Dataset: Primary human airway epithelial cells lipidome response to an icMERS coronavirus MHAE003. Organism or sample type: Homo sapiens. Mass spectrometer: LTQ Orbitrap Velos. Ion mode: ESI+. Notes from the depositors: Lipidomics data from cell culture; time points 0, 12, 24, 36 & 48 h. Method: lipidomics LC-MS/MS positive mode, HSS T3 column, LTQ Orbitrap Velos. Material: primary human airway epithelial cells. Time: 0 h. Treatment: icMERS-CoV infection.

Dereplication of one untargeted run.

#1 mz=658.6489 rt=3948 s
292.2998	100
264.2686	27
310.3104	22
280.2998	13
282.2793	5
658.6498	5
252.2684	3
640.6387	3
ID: The ion is C44H84NO2+. Class: Sphingolipids. Confidence 1.00.
Fragment ions: 264.2686: C18H34N+; 280.2998: C19H38N+; 282.2793: C18H36NO+; 292.2998: C20H38N+; 310.3104: C20H40NO+; 658.6498: precursor

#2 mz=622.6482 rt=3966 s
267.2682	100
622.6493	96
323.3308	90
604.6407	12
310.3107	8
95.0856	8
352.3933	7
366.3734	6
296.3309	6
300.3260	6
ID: Tentative composition C41H84NO2+. Confidence 0.86.
Fragment ions: 95.0856: C7H11+; 267.2682: C18H35O+; 296.3309: C20H42N+; 300.3260: C19H42NO+; 310.3107: C20H40NO+; 323.3308: C22H43O+; 352.3933: C24H50N+; 366.3734: C24H48NO+; 604.6407: C41H82NO+ (loss of H2O); 622.6493: precursor

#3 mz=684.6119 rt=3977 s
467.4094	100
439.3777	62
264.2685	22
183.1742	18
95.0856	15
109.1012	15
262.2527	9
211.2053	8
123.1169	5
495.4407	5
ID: The ion is C41H82NO6+. Confidence 1.00.
Fragment ions: 95.0856: C7H11+; 109.1012: C8H13+; 123.1169: C9H15+; 183.1742: C12H23O+; 211.2053: C14H27O+; 262.2527: C18H32N+; 264.2685: C18H34N+; 439.3777: C27H51O4+; 467.4094: C29H55O4+; 495.4407: C31H59O4+

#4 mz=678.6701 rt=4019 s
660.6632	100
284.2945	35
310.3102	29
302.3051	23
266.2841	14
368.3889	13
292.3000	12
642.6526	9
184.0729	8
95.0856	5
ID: Ion C44H88NO3+, likely [M+H]+ of C44H87NO3; structure open. Class: Sphingolipids. Confidence 0.92.
Fragment ions: 95.0856: C7H11+; 266.2841: C18H36N+; 284.2945: C18H38NO+; 292.3000: C20H38N+; 302.3051: C18H40NO2+; 310.3102: C20H40NO+; 368.3889: C24H50NO+; 642.6526: C44H84NO+ (loss of 2 H2O); 660.6632: C44H86NO2+ (loss of H2O)

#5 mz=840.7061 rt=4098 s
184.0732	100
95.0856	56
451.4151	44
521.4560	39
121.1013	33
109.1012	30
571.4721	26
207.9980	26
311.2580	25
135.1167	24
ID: Level 3: TG 50:6 | C53H90O6 | [M+NH4]+. Sum composition; the individual chains are not resolved.
Fragment ions: 95.0856: C7H11+; 109.1012: C8H13+; 121.1013: C9H13+; 135.1167: C10H15+; 311.2580: C19H35O3+; 451.4151: C29H55O3+; 521.4560: C33H61O4+; 571.4721: C37H63O4+

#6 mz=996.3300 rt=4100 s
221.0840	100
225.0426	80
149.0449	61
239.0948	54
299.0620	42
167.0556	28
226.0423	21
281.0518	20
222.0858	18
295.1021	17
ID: Not annotated.

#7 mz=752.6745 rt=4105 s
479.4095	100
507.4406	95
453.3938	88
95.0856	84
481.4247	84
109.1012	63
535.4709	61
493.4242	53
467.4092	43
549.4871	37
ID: [M+NH4]+ of TG 43:1, C46H86O6 (rule-based lipid annotation). Sum composition; the individual chains are not resolved.
Fragment ions: 95.0856: C7H11+; 109.1012: C8H13+; 453.3938: C28H53O4+; 467.4092: C29H55O4+; 479.4095: C30H55O4+; 481.4247: C30H57O4+; 493.4242: C31H57O4+; 507.4406: C32H59O4+; 535.4709: C34H63O4+; 549.4871: C35H65O4+

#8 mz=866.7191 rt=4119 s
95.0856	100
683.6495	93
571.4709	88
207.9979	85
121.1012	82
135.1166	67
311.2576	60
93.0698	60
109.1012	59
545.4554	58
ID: Precursor ion composition C55H96NO6+; no structure assigned.
Fragment ions: 93.0698: C7H9+; 95.0856: C7H11+; 109.1012: C8H13+; 121.1012: C9H13+; 135.1166: C10H15+; 311.2576: C19H35O3+; 545.4554: C35H61O4+; 571.4709: C37H63O4+; 683.6495: C50H83+

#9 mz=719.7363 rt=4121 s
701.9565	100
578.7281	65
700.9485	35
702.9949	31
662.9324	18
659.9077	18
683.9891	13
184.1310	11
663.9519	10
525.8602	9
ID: No confident match or formula.

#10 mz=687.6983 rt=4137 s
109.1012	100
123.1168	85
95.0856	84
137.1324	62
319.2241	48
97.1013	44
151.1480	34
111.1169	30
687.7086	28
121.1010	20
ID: Best formula C47H90O2 as [M+H]+; not identified further.
Fragment ions: 95.0856: C7H11+; 97.1013: C7H13+; 109.1012: C8H13+; 111.1169: C8H15+; 121.1010: C9H13+; 123.1168: C9H15+; 137.1324: C10H17+; 151.1480: C11H19+; 687.7086: precursor

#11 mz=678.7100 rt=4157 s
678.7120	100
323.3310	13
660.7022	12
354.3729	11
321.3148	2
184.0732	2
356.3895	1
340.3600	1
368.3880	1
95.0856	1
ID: The ion is C45H92NO2+. Confidence 0.94.
Fragment ions: 95.0856: C7H11+; 321.3148: C22H41O+; 323.3310: C22H43O+; 354.3729: C23H48NO+; 356.3895: C23H50NO+; 368.3880: C24H50NO+; 660.7022: C45H90NO+ (loss of H2O); 678.7120: precursor

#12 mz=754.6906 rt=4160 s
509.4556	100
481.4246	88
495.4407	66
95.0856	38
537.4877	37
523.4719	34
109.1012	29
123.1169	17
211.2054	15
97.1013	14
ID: Level 3: TG 43:0 | C46H88O6 | [M+NH4]+. Sum composition; the individual chains are not resolved.
Fragment ions: 95.0856: C7H11+; 97.1013: C7H13+; 109.1012: C8H13+; 123.1169: C9H15+; 211.2054: C14H27O+; 481.4246: C30H57O4+; 495.4407: C31H59O4+; 509.4556: C32H61O4+; 523.4719: C33H63O4+; 537.4877: C34H65O4+

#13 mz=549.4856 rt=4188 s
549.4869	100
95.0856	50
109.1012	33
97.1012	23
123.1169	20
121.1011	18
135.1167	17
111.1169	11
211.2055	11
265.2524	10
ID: The ion is C35H65O4+. Confidence 0.99.
Fragment ions: 95.0856: C7H11+; 97.1012: C7H13+; 109.1012: C8H13+; 111.1169: C8H15+; 121.1011: C9H13+; 123.1169: C9H15+; 135.1167: C10H15+; 211.2055: C14H27O+; 265.2524: C18H33O+; 549.4869: precursor

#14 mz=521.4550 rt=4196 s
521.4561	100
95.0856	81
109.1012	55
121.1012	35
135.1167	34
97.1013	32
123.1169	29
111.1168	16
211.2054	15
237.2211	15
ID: The ion is C33H61O4+. Class: Glycerolipids. Confidence 1.00.
Fragment ions: 95.0856: C7H11+; 97.1013: C7H13+; 109.1012: C8H13+; 111.1168: C8H15+; 121.1012: C9H13+; 123.1169: C9H15+; 135.1167: C10H15+; 211.2054: C14H27O+; 237.2211: C16H29O+; 521.4561: precursor

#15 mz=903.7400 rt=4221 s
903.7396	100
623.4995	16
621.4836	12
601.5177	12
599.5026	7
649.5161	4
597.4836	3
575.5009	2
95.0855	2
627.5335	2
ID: Ion C57H100NaO6+, likely [M+Na]+ of C57H100O6; structure open. Confidence 0.93.
Fragment ions: 95.0855: C7H11+; 597.4836: C37H66NaO4+; 621.4836: C39H66NaO4+; 623.4995: C39H68NaO4+; 903.7396: precursor

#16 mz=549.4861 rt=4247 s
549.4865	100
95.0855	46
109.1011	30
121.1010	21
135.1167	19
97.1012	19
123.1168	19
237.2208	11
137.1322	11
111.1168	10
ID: The ion is C35H65O4+. Class: Glycerolipids. Confidence 0.99.
Fragment ions: 95.0855: C7H11+; 97.1012: C7H13+; 109.1011: C8H13+; 111.1168: C8H15+; 121.1010: C9H13+; 123.1168: C9H15+; 135.1167: C10H15+; 137.1322: C10H17+; 237.2208: C16H29O+; 549.4865: precursor

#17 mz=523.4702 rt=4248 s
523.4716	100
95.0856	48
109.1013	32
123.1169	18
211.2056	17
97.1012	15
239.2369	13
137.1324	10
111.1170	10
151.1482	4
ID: The ion is C33H63O4+. Confidence 0.96.
Fragment ions: 95.0856: C7H11+; 97.1012: C7H13+; 109.1013: C8H13+; 111.1170: C8H15+; 123.1169: C9H15+; 137.1324: C10H17+; 151.1482: C11H19+; 211.2056: C14H27O+; 239.2369: C16H31O+; 523.4716: precursor

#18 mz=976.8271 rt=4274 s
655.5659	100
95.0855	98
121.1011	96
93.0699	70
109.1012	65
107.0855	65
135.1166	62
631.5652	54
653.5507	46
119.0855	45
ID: Lipid: TG 60:8 (C63H106O6, [M+NH4]+). Only the total of carbons and double bonds is known.
Fragment ions: 93.0699: C7H9+; 95.0855: C7H11+; 107.0855: C8H11+; 109.1012: C8H13+; 119.0855: C9H11+; 121.1011: C9H13+; 135.1166: C10H15+; 631.5652: C41H75O4+; 653.5507: C43H73O4+; 655.5659: C43H75O4+

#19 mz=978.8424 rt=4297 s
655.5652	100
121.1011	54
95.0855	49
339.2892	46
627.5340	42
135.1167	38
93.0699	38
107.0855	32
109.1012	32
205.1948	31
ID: The ion is C63H112NO6+. Class: Glycerolipids. Confidence 1.00.
Fragment ions: 93.0699: C7H9+; 95.0855: C7H11+; 107.0855: C8H11+; 109.1012: C8H13+; 121.1011: C9H13+; 135.1167: C10H15+; 205.1948: C15H25+; 339.2892: C21H39O3+; 627.5340: C41H71O4+; 655.5652: C43H75O4+

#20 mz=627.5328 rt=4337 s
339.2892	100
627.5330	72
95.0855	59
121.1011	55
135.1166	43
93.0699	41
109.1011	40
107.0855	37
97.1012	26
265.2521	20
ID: Ion C41H71O4+, likely [M+H-H2O]+ of C41H72O5; structure open. Confidence 0.95.
Fragment ions: 93.0699: C7H9+; 95.0855: C7H11+; 97.1012: C7H13+; 107.0855: C8H11+; 109.1011: C8H13+; 121.1011: C9H13+; 135.1166: C10H15+; 265.2521: C18H33O+; 339.2892: C21H39O3+; 627.5330: precursor

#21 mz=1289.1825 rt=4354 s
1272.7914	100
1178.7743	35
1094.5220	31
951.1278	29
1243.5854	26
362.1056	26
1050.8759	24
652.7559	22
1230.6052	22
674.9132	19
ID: Not annotated.

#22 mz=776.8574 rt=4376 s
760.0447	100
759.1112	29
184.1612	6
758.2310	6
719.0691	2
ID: Unassigned.

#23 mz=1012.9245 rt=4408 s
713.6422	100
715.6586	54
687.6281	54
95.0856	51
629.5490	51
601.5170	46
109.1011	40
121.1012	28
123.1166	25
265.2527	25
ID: triacylglycerol; TG 62:4; C65H118O6; [M+NH4]+.
Fragment ions: 95.0856: C7H11+; 109.1011: C8H13+; 121.1012: C9H13+; 123.1166: C9H15+; 265.2527: C18H33O+; 601.5170: C39H69O4+; 629.5490: C41H73O4+; 687.6281: C45H83O4+; 713.6422: C47H85O4+; 715.6586: C47H87O4+

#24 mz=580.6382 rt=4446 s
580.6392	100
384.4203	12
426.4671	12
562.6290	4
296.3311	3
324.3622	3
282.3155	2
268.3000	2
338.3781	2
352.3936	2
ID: The ion is C39H82NO+. Class: Organonitrogen compounds. Confidence 0.99.
Fragment ions: 268.3000: C18H38N+; 282.3155: C19H40N+; 296.3311: C20H42N+; 324.3622: C22H46N+; 338.3781: C23H48N+; 352.3936: C24H50N+; 384.4203: C25H54NO+; 426.4671: C28H60NO+; 562.6290: C39H80N+ (loss of H2O); 580.6392: precursor

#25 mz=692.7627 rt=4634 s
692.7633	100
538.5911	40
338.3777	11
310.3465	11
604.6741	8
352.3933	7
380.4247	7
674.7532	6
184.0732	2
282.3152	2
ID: Formula only (level 4): ion C47H98NO+; adduct uncertain.
Fragment ions: 282.3152: C19H40N+; 310.3465: C21H44N+; 338.3777: C23H48N+; 352.3933: C24H50N+; 380.4247: C26H54N+; 538.5911: C36H76NO+; 604.6741: C42H86N+ (loss of C5H12O); 674.7532: C47H96N+ (loss of H2O); 692.7633: precursor

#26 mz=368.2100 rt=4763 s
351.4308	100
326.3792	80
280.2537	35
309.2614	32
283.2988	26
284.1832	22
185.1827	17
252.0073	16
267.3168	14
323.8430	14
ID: Unassigned.

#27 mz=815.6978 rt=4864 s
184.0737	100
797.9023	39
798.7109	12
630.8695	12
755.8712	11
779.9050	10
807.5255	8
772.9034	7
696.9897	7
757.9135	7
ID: Level 3: SM 42:1;O2 | C47H95N2O6P | [M+H]+. Only the total of carbons and double bonds is known.
Fragment ions: 184.0737: C5H15NO4P+
